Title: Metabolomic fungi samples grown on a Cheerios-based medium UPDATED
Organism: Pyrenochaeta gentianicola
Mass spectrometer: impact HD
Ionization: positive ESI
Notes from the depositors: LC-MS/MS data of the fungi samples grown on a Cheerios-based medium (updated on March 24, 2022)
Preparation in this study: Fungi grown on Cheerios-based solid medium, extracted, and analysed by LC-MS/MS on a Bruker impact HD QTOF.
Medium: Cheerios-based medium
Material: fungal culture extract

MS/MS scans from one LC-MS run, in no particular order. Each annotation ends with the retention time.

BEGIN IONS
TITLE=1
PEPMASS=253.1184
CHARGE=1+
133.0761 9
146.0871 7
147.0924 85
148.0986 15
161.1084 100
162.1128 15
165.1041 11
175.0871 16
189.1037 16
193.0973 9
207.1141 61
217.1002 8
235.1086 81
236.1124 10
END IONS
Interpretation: Ion C12H17N2O4+, likely [M+H]+ of C12H16N2O4; structure open. Likely class: Diazines. It comes off at 2.8 min.
Fragment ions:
  133.0761 C8H9N2+
  147.0924 C9H11N2+
  161.1084 C10H13N2+ (C2H4O4 lost)
  175.0871 C10H11N2O+ (C2H6O3 lost)
  189.1037 C11H13N2O+ (CH2O2 + H2O lost)
  193.0973 C10H13N2O2+ (C2H4O2 lost)
  207.1141 C11H15N2O2+ (CH2O2 lost)
  235.1086 C12H15N2O3+ (H2O lost)
Chance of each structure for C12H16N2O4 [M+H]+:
  43% 3-ethyl-2,5-pyrazinedipropanoic acid, CCc1nc(CCC(=O)O)cnc1CCC(=O)O
  11% Cc1nc(CCC(=O)O)c(C)nc1CCC(=O)O
  3% O=C(O)CCCc1cnc(CCCC(=O)O)cn1 (in silico)
  43% none of these

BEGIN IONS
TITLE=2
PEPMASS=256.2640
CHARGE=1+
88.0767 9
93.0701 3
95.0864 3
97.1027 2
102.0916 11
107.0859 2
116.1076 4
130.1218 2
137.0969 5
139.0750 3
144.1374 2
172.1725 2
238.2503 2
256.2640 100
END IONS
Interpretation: Ion formula C16H34NO+; adduct and structure open. It comes off at 5.9 min.
Fragment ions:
  88.0767 C4H10NO+
  93.0701 C7H9+
  95.0864 C7H11+
  102.0916 C5H12NO+
  107.0859 C8H11+
  116.1076 C6H14NO+
  256.2640 C16H34NO+ precursor

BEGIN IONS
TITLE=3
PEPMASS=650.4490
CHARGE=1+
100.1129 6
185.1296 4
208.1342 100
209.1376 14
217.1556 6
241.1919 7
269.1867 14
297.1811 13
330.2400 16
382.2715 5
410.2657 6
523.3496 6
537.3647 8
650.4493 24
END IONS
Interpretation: Tentative composition C34H60N5O7+. It comes off at 5.2 min.
Fragment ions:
  100.1129 C6H14N+
  185.1296 C9H17N2O2+
  208.1342 C12H18NO2+
  217.1556 C10H21N2O3+
  241.1919 C13H25N2O2+
  269.1867 C14H25N2O3+
  297.1811 C15H25N2O4+
  330.2400 C16H32N3O4+
  382.2715 C20H36N3O4+
  410.2657 C21H36N3O5+
  523.3496 C27H47N4O6+
  537.3647 C28H49N4O6+
  650.4493 C34H60N5O7+ precursor

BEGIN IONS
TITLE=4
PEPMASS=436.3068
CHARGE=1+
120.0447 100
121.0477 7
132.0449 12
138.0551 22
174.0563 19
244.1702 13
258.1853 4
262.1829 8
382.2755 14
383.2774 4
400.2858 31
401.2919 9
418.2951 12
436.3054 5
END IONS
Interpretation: Ion formula C25H42NO5+; adduct and structure open. It comes off at 5.5 min.
Fragment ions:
  120.0447 C7H6NO+
  132.0449 C8H6NO+
  138.0551 C7H8NO2+
  174.0563 C10H8NO2+
  244.1702 C16H22NO+
  258.1853 C17H24NO+
  382.2755 C25H36NO2+ (3 H2O lost)
  400.2858 C25H38NO3+ (2 H2O lost)
  418.2951 C25H40NO4+ (H2O lost)
  436.3054 C25H42NO5+ precursor

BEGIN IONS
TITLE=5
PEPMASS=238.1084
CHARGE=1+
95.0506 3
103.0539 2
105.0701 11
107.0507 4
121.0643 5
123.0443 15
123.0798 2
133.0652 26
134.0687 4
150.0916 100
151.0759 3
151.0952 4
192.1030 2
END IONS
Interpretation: Ion C12H16NO4+, likely [M+H]+ of C12H15NO4; structure open. Likely class: Carboxylic acids and derivatives. It comes off at 2.3 min.
Fragment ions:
  105.0701 C8H9+
  121.0643 C8H9O+
  133.0652 C9H9O+
  150.0916 C9H12NO+ (C3H4O3 lost)

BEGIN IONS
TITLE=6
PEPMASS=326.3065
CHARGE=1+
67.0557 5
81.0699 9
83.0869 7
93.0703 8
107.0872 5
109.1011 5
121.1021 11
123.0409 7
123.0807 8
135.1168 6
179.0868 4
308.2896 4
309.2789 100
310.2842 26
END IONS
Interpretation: Ion formula C20H40NO2+; adduct and structure open. It comes off at 5.1 min.
Fragment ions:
  81.0699 C6H9+
  93.0703 C7H9+
  109.1011 C8H13+
  121.1021 C9H13+
  123.0807 C8H11O+
  135.1168 C10H15+
  309.2789 C20H37O2+ (NH3 lost)

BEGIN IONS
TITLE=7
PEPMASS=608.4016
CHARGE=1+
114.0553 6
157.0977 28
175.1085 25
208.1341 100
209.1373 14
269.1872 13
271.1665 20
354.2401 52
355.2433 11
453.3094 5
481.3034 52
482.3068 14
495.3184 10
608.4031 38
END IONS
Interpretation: Ion C31H54N5O7+, likely [M+H]+ of C31H53N5O7; structure open. Likely class: Peptidomimetics. It comes off at 4.7 min.
Fragment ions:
  114.0553 C5H8NO2+
  157.0977 C7H13N2O2+
  175.1085 C7H15N2O3+
  208.1341 C12H18NO2+
  269.1872 C14H25N2O3+
  271.1665 C13H23N2O4+
  354.2401 C18H32N3O4+
  453.3094 C23H41N4O5+
  481.3034 C24H41N4O6+
  495.3184 C25H43N4O6+
  608.4031 C31H54N5O7+ precursor

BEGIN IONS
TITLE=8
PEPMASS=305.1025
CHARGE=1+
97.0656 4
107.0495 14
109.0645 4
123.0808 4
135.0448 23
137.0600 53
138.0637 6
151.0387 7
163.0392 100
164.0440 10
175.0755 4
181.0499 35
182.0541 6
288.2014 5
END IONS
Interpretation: Ion C16H17O6+, likely [M+H]+ of C16H16O6; structure open. It comes off at 3.3 min.
Fragment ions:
  97.0656 C6H9O+
  107.0495 C7H7O+
  123.0808 C8H11O+
  135.0448 C8H7O2+
  137.0600 C8H9O2+
  151.0387 C8H7O3+
  163.0392 C9H7O3+
  181.0499 C9H9O4+

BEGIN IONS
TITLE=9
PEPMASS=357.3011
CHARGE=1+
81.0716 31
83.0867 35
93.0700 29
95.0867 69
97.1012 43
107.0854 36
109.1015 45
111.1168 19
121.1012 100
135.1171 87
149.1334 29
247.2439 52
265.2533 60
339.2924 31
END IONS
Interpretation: MG 18:1, C21H40O4, [M+H]+ (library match). It comes off at 5.0 min.
Fragment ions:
  83.0867 C6H11+
  93.0700 C7H9+
  95.0867 C7H11+
  97.1012 C7H13+
  107.0854 C8H11+
  109.1015 C8H13+
  111.1168 C8H15+
  121.1012 C9H13+
  135.1171 C10H15+
  149.1334 C11H17+
  247.2439 C18H31+
  265.2533 C18H33O+ (C3H8O3 lost)

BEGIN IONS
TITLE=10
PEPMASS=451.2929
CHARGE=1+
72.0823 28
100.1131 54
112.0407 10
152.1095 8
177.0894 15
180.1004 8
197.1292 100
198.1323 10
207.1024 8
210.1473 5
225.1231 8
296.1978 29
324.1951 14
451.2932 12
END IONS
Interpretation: Ion formula C23H39N4O5+; adduct and structure open. It comes off at 3.9 min.
Fragment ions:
  100.1131 C6H14N+
  112.0407 C5H6NO2+
  177.0894 C9H11N3O+•
  197.1292 C10H17N2O2+
  207.1024 C12H15O3+
  225.1231 C11H17N2O3+
  296.1978 C15H26N3O3+
  324.1951 C18H28O5+•
  451.2932 C23H39N4O5+ precursor

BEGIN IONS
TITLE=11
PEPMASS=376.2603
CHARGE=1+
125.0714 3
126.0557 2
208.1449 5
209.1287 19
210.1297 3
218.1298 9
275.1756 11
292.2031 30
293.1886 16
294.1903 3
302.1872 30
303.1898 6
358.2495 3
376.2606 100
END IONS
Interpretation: Ion formula C21H34N3O3+; adduct and structure open. Likely class: Benzene and substituted derivatives. It comes off at 4.4 min.
Fragment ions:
  125.0714 C6H9N2O+
  126.0557 C6H8NO2+
  208.1449 C11H18N3O+
  209.1287 C11H17N2O2+
  218.1298 C12H16N3O+
  275.1756 C16H23N2O2+
  292.2031 C16H26N3O2+ (C5H8O lost)
  293.1886 C19H23N3+•
  302.1872 C17H24N3O2+ (C4H10O lost)
  358.2495 C21H32N3O2+ (H2O lost)
  376.2606 C21H34N3O3+ precursor

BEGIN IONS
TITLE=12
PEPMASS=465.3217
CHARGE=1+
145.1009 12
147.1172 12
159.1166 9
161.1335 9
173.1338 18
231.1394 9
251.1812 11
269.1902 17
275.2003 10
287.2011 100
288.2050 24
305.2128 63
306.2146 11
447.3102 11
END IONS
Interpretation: Ion C27H45O6+, likely [M+H]+ of C27H44O6; structure open. It comes off at 4.4 min.
Fragment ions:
  145.1009 C11H13+
  147.1172 C11H15+
  159.1166 C12H15+
  161.1335 C12H17+
  173.1338 C13H17+
  231.1394 C15H19O2+
  251.1812 C19H23+
  275.2003 C18H27O2+
  287.2011 C19H27O2+
  305.2128 C19H29O3+
  447.3102 C27H43O5+ (H2O lost)

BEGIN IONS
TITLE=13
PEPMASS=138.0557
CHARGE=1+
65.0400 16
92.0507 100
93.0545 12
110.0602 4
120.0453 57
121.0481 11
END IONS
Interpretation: Putatively 2-Aminobenzoic acid (C7H7NO2, [M+H]+): Nc1ccccc1C(=O)O Ambiguous: 2-Pyridylacetic acid (O=C(O)Cc1ccccn1) fits too. Belongs to Benzene and substituted derivatives. It comes off at 2.0 min.
Fragment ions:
  92.0507 C6H6N+ (CH2O2 lost)
  110.0602 C6H8NO+ (CO lost)
  120.0453 C7H6NO+ (H2O lost)

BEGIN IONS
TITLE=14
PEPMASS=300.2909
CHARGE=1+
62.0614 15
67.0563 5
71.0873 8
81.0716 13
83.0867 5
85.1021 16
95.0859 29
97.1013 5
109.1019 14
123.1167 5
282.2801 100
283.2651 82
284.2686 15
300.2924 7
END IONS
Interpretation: Level 3: C18H37NO2 | [M+H]+ | Palmitoylethanolamide or isomer | CCCCCCCCCCCCCCCC(=O)NCCO Branching and double-bond position are not determined by this spectrum. It comes off at 5.7 min.
Fragment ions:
  85.1021 C6H13+
  97.1013 C7H13+
  282.2801 C18H36NO+ (H2O lost)
  283.2651 C18H35O2+ (NH3 lost)
  300.2924 C18H38NO2+ precursor

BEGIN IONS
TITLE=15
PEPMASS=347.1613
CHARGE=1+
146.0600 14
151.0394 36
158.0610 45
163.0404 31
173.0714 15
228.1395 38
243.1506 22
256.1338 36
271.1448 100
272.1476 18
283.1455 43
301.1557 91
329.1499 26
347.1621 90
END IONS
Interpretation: Ion C18H23N2O5+, likely [M+H]+ of C18H22N2O5; structure open. It comes off at 3.6 min.
Fragment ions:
  146.0600 C9H8NO+
  151.0394 C8H7O3+
  158.0610 C10H8NO+
  163.0404 C9H7O3+
  173.0714 C10H9N2O+
  228.1395 C15H18NO+
  243.1506 C15H19N2O+
  256.1338 C16H18NO2+ (C2H5NO3 lost)
  271.1448 C16H19N2O2+ (C2H4O3 lost)
  283.1455 C17H19N2O2+ (CH2O2 + H2O lost)
  301.1557 C17H21N2O3+ (CH2O2 lost)
  329.1499 C18H21N2O4+ (H2O lost)
  347.1621 C18H23N2O5+ precursor

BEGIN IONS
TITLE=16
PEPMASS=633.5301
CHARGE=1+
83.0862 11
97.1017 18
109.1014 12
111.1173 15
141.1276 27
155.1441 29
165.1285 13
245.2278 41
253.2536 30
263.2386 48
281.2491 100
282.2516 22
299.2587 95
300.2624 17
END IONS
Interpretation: Ion formula C36H73O8+; adduct and structure open. Likely class: Fatty Acyls. It comes off at 4.8 min.
Fragment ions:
  83.0862 C6H11+
  97.1017 C7H13+
  109.1014 C8H13+
  111.1173 C8H15+
  141.1276 C9H17O+
  155.1441 C10H19O+
  165.1285 C11H17O+
  245.2278 C18H29+
  253.2536 C17H33O+
  263.2386 C18H31O+
  281.2491 C18H33O2+
  299.2587 C18H35O3+

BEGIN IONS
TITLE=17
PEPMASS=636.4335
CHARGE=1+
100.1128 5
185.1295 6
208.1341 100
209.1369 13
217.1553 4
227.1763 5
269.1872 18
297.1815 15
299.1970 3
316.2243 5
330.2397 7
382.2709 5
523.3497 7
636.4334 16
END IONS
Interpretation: Ion C33H58N5O7+, likely [M+H]+ of C33H57N5O7; structure open. Likely class: Peptidomimetics. It comes off at 5.0 min.
Fragment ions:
  100.1128 C6H14N+
  185.1295 C9H17N2O2+
  208.1341 C12H18NO2+
  227.1763 C12H23N2O2+
  269.1872 C14H25N2O3+
  297.1815 C15H25N2O4+
  316.2243 C15H30N3O4+
  330.2397 C16H32N3O4+
  382.2709 C20H36N3O4+
  523.3497 C27H47N4O6+
  636.4334 C33H58N5O7+ precursor

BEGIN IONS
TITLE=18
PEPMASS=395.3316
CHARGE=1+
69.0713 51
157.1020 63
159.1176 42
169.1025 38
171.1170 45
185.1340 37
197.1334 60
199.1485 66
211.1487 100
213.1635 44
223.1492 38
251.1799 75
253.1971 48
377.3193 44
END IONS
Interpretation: Ion formula C28H43O+; adduct and structure open. Likely class: Steroids and steroid derivatives. It comes off at 5.9 min.
Fragment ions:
  157.1020 C12H13+
  159.1176 C12H15+
  169.1025 C13H13+
  171.1170 C13H15+
  185.1340 C14H17+
  197.1334 C15H17+
  199.1485 C15H19+
  211.1487 C16H19+
  213.1635 C16H21+
  223.1492 C17H19+
  251.1799 C19H23+
  253.1971 C19H25+
Chance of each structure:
  20% Cerevisterol, CC(C)C(C)C=CC(C)C1CCC2C3=CC(O)C4(O)CC(O)CCC4(C)C3CCC21C as [M+H-2H2O]+
  14% ergosta-5,7,22,24(28)-tetraen-3beta-ol, C=C(C=CC(C)C1CCC2C3=CC=C4CC(O)CCC4(C)C3CCC21C)C(C)C as [M+H]+
  6% 2beta,3beta,12alpha-trihydroxyergosta-7,22-diene, CC(C)C(C)C=CC(C)C1CCC2C3=CCC4CC(O)C(O)CC4(C)C3CC(O)C21C as [M+H-2H2O]+
  60% none of these

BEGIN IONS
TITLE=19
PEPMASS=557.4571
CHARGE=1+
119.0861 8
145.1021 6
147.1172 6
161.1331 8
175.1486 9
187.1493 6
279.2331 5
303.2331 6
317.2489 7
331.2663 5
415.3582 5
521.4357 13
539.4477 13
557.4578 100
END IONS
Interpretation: Tentative composition C36H61O4+. It comes off at 5.1 min.
Fragment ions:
  119.0861 C9H11+
  145.1021 C11H13+
  147.1172 C11H15+
  161.1331 C12H17+
  175.1486 C13H19+
  187.1493 C14H19+
  279.2331 C18H31O2+
  303.2331 C20H31O2+
  317.2489 C21H33O2+
  415.3582 C28H47O2+
  521.4357 C36H57O2+ (2 H2O lost)
  539.4477 C36H59O3+ (H2O lost)
  557.4578 C36H61O4+ precursor

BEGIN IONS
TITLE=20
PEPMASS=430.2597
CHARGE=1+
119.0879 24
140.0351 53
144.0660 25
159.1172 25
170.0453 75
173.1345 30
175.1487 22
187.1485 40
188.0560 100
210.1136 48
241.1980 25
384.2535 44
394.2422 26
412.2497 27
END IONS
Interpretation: Ion C25H36NO5+, likely [M+H]+ of C25H35NO5; structure open. It comes off at 4.3 min.
Fragment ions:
  140.0351 C6H6NO3+
  144.0660 C6H10NO3+
  159.1172 C12H15+
  170.0453 C7H8NO4+
  175.1487 C13H19+
  187.1485 C14H19+
  188.0560 C7H10NO5+
  210.1136 C11H16NO3+
  384.2535 C24H34NO3+ (CH2O2 lost)
  412.2497 C25H34NO4+ (H2O lost)
Chance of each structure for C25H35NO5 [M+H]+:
  14% CC1=CC2CC(C)CCC2C2(C)C(=C3C(=O)C(CO)N(C)C3=O)OC(C=CC(C)O)C12
  86% none of these

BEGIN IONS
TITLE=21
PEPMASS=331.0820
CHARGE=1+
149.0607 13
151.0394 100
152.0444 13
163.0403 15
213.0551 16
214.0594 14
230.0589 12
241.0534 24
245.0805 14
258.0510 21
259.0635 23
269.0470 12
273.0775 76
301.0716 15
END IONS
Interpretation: Ion formula C17H15O7+; adduct and structure open. It comes off at 3.5 min.
Fragment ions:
  149.0607 C9H9O2+
  151.0394 C8H7O3+
  163.0403 C9H7O3+
  213.0551 C13H9O3+
  230.0589 C13H10O4+•
  245.0805 C14H13O4+ (C3H2O3 lost)
  273.0775 C15H13O5+ (C2H2O2 lost)
  301.0716 C16H13O6+ (CH2O lost)

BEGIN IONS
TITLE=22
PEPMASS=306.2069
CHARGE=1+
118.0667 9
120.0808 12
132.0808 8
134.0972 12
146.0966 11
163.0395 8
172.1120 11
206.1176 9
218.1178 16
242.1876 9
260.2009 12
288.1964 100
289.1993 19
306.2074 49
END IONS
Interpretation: Ion C18H28NO3+, likely [M+H]+ of C18H27NO3; structure open. It comes off at 3.2 min.
Fragment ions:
  120.0808 C8H10N+
  132.0808 C9H10N+
  134.0972 C9H12N+
  146.0966 C10H12N+
  163.0395 C9H7O3+
  172.1120 C12H14N+
  206.1176 C12H16NO2+
  218.1178 C13H16NO2+ (C5H12O lost)
  260.2009 C17H26NO+ (CH2O2 lost)
  288.1964 C18H26NO2+ (H2O lost)
  306.2074 C18H28NO3+ precursor

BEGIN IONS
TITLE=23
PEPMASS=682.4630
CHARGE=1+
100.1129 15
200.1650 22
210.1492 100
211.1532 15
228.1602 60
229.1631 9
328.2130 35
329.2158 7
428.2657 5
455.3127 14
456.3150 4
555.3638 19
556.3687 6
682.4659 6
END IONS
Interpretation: Level 2: Enniatin A | C36H63N3O9 | [M+H]+ | CCC(C)C1C(=O)OC(C(C)C)C(=O)N(C)C(C(C)CC)C(=O)OC(C(C)C)C(=O)N(C)C(C(C)CC)C(=O)OC(C(C)C)C(=O)N1C Stereochemistry is not determined. It comes off at 6.0 min.
Fragment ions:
  100.1129 C6H14N+
  200.1650 C11H22NO2+
  210.1492 C12H20NO2+
  228.1602 C12H22NO3+
  328.2130 C17H30NO5+
  428.2657 C22H38NO7+
  455.3127 C24H43N2O6+
  555.3638 C29H51N2O8+
  682.4659 C36H64N3O9+ precursor

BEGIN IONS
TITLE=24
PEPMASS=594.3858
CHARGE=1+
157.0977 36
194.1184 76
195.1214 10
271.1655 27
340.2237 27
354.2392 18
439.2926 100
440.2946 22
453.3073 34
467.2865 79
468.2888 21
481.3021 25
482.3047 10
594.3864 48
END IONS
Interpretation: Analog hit: destruxin B2 | CC(C)CC1OC(=O)CCNC(=O)C(C)N(C)C(=O)C(C(C)C)N(C)C(=O)C(C(C)C)NC(=O)C2CCCN2C1=O | [M+H]+ | delta +14.0157 | +CH2. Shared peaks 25, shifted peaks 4. So [M+H]+ of C30H51N5O7. Reads as one more CH2 (methylated form or homolog). The formula is firmer than the structure. It comes off at 4.4 min.
Fragment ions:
  157.0977 C7H13N2O2+
  194.1184 C11H16NO2+
  271.1655 C13H23N2O4+
  340.2237 C17H30N3O4+
  354.2392 C18H32N3O4+
  439.2926 C22H39N4O5+
  453.3073 C23H41N4O5+
  467.2865 C23H39N4O6+
  481.3021 C24H41N4O6+
  594.3864 C30H52N5O7+ precursor

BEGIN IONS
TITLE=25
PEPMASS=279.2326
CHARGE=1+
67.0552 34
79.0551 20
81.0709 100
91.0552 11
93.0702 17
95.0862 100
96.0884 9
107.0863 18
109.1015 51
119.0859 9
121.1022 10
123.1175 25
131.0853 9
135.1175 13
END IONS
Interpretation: [M+H]+ of FA 18:3, C18H30O2; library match, given at the level the spectrum supports. It comes off at 5.0 min.
Fragment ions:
  67.0552 C5H7+
  79.0551 C6H7+
  81.0709 C6H9+
  91.0552 C7H7+
  93.0702 C7H9+
  95.0862 C7H11+
  107.0863 C8H11+
  109.1015 C8H13+
  119.0859 C9H11+
  121.1022 C9H13+
  123.1175 C9H15+
  131.0853 C10H11+
  135.1175 C10H15+

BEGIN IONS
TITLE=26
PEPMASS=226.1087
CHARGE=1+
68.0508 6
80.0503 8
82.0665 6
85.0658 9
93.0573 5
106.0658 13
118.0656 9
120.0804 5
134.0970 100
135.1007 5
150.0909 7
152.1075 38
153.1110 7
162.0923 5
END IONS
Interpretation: Ion C11H16NO4+, likely [M+H]+ of C11H15NO4; structure open. It comes off at 2.9 min.
Fragment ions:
  80.0503 C5H6N+
  85.0658 C5H9O+
  106.0658 C7H8N+
  118.0656 C8H8N+
  120.0804 C8H10N+
  134.0970 C9H12N+ (C2H4O4 lost)
  150.0909 C9H12NO+ (C2H4O3 lost)
  152.1075 C9H14NO+ (C2H2O3 lost)
  162.0923 C10H12NO+ (CH2O2 + H2O lost)

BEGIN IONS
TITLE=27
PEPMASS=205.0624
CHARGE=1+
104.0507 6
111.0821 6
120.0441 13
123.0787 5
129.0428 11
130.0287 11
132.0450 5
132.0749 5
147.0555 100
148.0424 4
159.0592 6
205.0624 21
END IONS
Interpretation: [M+H]+ of C10H8N2O3; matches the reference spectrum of O=C(O)Cn1cnc2ccccc2c1=O. Class: Organoheterocyclic compounds / Diazanaphthalenes. It comes off at 2.2 min.
Fragment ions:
  104.0507 C7H6N+
  120.0441 C7H6NO+ (C3H3NO2 lost)
  132.0450 C8H6NO+ (C2H3NO2 lost)
  147.0555 C8H7N2O+ from *n1cnc2ccccc2c1=O
  205.0624 C10H9N2O3+ precursor
